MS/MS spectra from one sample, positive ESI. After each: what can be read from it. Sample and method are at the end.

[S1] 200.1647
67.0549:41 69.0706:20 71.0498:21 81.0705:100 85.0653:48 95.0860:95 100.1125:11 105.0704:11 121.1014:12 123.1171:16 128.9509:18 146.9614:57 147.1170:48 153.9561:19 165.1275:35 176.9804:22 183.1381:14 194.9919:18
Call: The ion is C11H22NO2+. (p = 0.96). Retention time: 6.3 min.

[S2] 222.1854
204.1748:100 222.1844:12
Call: C14H24NO+; most likely C14H23NO as [M+H]+. No structure assigned. Likely class: Pyridines and derivatives. (p = 0.98). Retention time: 6.4 min.

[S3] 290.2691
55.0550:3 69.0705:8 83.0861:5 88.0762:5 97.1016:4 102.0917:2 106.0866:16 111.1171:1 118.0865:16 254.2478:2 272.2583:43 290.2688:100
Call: Peaks explained: 272.2583 C16H34NO2+, 118.0865 C5H12NO2+, 106.0866 C4H12NO2+. C16H36NO3+; most likely C16H35NO3 as [M+H]+. No structure assigned. Likely class: Organonitrogen compounds. (p = 0.99). Retention time: 6.4 min.
Structure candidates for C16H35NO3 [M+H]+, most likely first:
- 1-[bis(2-hydroxyethyl)amino]dodecan-2-ol, CCCCCCCCCCC(O)CN(CCO)CCO 0.14
- other 0.86

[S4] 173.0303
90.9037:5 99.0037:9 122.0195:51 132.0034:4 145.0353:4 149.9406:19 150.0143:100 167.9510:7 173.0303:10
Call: Not annotated. Retention time: 6.6 min.

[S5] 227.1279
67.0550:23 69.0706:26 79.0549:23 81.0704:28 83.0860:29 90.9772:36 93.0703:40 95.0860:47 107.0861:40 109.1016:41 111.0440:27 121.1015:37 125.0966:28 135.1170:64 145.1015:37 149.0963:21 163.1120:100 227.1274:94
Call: Assigned ions: 163.1120 C11H15O+, 135.1170 C10H15+, 109.1016 C8H13+, 107.0861 C8H11+, 95.0860 C7H11+, 93.0703 C7H9+. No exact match. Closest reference: Dodecanedioic acid, O=C(O)CCCCCCCCCCC(=O)O ([M+H]+ 231.1591), shifted by -4.0313 (-H4). Ion C12H19O4+, neutral C12H18O4. Treat the relationship as a lead only. Retention time: 6.6 min.

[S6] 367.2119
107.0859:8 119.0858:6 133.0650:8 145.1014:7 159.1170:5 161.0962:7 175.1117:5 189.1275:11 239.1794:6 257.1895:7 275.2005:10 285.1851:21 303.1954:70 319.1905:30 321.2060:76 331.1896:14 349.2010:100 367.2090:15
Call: C20H31O6+; most likely C20H30O6 as [M+H]+. No structure assigned. (p = 0.91). Retention time: 6.7 min.

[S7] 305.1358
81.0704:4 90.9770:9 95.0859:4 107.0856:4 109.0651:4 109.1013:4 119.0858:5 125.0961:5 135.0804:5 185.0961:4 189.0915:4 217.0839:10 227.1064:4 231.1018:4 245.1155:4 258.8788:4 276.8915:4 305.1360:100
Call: C15H22NaO5+; most likely C15H22O5 as [M+Na]+. No structure assigned. (p = 1.00). Retention time: 6.9 min.
Structure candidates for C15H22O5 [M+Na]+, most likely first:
- artemisinin, CC1CCC2C(C)C(=O)OC3OC4(C)CCC1C32OO4 0.46
- CC1CCC2C(C)C(=O)OC3OC4(C)OC32C1CC4O 0.10
- CCC1C(=O)OC2OC3(C)CCC4CCCC1C42OO3 0.08
- CC(C=CC1(O)C2(C)COC1(C)CC(O)C2)=CC(=O)O 0.05
- other 0.31

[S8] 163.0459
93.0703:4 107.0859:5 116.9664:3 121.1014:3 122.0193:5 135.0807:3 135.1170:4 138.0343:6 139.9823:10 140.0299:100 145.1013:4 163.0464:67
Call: No annotation. Retention time: 6.9 min.

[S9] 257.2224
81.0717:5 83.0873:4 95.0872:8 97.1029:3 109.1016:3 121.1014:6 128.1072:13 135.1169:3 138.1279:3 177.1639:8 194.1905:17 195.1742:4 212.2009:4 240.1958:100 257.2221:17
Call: Peaks explained: 240.1958 C14H26NO2+, 212.2009 C13H26NO+, 194.1905 C13H24N+, 177.1639 C13H21+, 128.1072 C7H14NO+, 121.1014 C9H13+. C14H29N2O2+; most likely C14H28N2O2 as [M+H]+. No structure assigned. Likely class: Fatty Acyls. (p = 0.78). Retention time: 6.9 min.
Structure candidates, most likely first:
- tetradecanediamide, NC(=O)CCCCCCCCCCCCC(N)=O as [M+H]+ 0.44
- 13-cyanotridecanoic acid, N#CCCCCCCCCCCCCC(=O)O as [M+NH4]+ 0.07
- other 0.49

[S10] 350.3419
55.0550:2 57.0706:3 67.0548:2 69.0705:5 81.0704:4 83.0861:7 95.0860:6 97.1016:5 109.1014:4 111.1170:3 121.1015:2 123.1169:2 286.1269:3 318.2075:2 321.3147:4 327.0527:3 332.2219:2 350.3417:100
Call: The ion is C23H44NO+. (p = 0.99). Retention time: 7.0 min.

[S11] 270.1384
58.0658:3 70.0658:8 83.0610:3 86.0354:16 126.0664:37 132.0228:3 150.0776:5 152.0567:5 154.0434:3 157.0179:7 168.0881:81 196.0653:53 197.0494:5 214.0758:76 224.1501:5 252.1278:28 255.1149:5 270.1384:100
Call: C11H20N5OS+; most likely C11H19N5OS as [M+H]+. No structure assigned. Likely class: Triazines. (p = 0.99). Retention time: 7.0 min.
Structure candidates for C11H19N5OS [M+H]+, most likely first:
- CS(=O)c1nc(NC2CC2)nc(NC(C)(C)C)n1 0.49
- other 0.51

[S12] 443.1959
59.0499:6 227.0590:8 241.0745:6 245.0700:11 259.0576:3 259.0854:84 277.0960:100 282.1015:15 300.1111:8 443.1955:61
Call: Unassigned. Retention time: 7.0 min.

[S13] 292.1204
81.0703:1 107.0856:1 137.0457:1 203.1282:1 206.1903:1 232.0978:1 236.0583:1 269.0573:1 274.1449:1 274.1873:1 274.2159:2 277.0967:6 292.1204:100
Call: C11H19N5NaOS+; most likely C11H19N5OS as [M+Na]+. No structure assigned. Likely class: Triazines. This ion alone may not settle the call. (p = 0.92). Retention time: 7.0 min.

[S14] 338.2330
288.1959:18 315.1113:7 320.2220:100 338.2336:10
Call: C19H32NO4+; most likely C19H31NO4 as [M+H]+. No structure assigned. (p = 0.97). Retention time: 7.0 min.
Structure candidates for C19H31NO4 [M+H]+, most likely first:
- CCCCCC(O)C=Cc1ocnc1CCCCCCC(=O)OC 0.45
- COC(=O)CCCCC(O)CCCCCCc1ccc(O)c(C)n1 (in silico) 0.05
- other 0.50

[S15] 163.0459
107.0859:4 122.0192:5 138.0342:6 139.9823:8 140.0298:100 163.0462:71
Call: No confident match or formula. Retention time: 7.1 min.

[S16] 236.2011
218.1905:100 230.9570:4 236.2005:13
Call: C15H26NO+; most likely C15H25NO as [M+H]+. No structure assigned. (p = 0.90). Retention time: 7.2 min.

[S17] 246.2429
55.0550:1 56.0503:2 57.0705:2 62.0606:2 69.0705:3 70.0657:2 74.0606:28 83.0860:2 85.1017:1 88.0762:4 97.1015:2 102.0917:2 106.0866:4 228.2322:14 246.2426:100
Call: Assigned ions: 228.2322 C14H30NO+, 106.0866 C4H12NO2+, 88.0762 C4H10NO+, 83.0860 C6H11+, 74.0606 C3H8NO+, 69.0705 C5H9+. C14H32NO2+; most likely C14H31NO2 as [M+H]+. No structure assigned. Likely class: Organonitrogen compounds. (p = 0.95). Retention time: 7.4 min.
Structure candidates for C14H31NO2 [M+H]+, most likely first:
- 2-(2-hydroxyethylamino)dodecan-1-ol, CCCCCCCCCCC(CO)NCCO 0.34
- 1-(2-hydroxyethylamino)dodecan-2-ol, CCCCCCCCCCC(O)CNCCO 0.09
- other 0.57

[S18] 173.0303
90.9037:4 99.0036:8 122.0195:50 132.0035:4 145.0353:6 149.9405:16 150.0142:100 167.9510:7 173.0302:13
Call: Unassigned. Retention time: 7.4 min.

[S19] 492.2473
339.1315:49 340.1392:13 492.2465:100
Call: The ion is C26H35N3NaO5+. This ion alone may not settle the call. (p = 0.90). Retention time: 7.4 min.

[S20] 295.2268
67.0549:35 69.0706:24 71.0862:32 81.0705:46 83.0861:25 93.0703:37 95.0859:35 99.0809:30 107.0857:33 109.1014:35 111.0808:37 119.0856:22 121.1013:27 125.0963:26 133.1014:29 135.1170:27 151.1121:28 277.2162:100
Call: Neutral losses: H2O (water) to 277.2162. Lipid FA 18:3;O (C18H30O3, [M+H]+), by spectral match. Belongs to fatty acid. Retention time: 7.4 min.

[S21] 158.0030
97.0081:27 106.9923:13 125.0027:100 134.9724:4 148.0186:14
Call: No annotation. Retention time: 7.5 min.

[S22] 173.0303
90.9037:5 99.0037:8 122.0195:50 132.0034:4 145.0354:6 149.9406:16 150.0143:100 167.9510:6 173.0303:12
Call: No annotation. Retention time: 7.5 min.

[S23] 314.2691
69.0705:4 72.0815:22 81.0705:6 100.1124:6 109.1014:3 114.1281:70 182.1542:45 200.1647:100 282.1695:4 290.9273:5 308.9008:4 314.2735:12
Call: The ion is C18H36NO3+. (p = 0.99). Retention time: 7.5 min.

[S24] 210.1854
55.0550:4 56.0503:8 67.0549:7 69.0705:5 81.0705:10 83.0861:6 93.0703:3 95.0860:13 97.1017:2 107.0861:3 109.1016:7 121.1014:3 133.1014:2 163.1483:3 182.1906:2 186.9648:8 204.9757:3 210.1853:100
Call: The ion is C13H24NO+. (p = 0.99). Retention time: 7.5 min.

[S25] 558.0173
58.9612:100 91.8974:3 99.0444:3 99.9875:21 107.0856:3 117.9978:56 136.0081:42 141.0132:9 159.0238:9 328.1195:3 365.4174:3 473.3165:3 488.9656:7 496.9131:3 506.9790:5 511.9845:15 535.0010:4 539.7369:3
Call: No annotation. Retention time: 7.7 min.

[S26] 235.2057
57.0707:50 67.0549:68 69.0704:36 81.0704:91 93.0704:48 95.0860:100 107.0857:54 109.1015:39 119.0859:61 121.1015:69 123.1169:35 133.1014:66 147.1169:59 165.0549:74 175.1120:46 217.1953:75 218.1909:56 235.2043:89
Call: The ion is C16H27O+. (p = 0.99). Retention time: 7.8 min.

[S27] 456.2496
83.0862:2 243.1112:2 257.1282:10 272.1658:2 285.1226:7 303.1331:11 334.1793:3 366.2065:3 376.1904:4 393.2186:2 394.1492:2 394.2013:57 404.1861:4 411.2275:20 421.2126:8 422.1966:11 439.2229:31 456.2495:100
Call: Peaks explained: 439.2229 C25H31N2O5+, 421.2126 C25H29N2O4+, 394.2013 C24H28NO4+, 366.2065 C23H28NO3+, 257.1282 C15H17N2O2+. The ion is C25H34N3O5+. (p = 0.97). Retention time: 7.8 min.

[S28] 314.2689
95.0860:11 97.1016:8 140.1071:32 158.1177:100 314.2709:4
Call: The ion is C18H36NO3+. (p = 1.00). Retention time: 8.0 min.

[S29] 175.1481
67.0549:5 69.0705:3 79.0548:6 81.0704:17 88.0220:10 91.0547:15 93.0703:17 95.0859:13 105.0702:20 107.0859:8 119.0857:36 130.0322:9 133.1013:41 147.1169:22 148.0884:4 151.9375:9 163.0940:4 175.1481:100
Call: The ion is C13H19+. Possibly formed in the source. (p = 1.00). Retention time: 8.0 min.

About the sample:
Source given for the study: environmental samples
Run details: method: laboratory 7; material: algae extract; extract: PPL solid-phase extraction
Data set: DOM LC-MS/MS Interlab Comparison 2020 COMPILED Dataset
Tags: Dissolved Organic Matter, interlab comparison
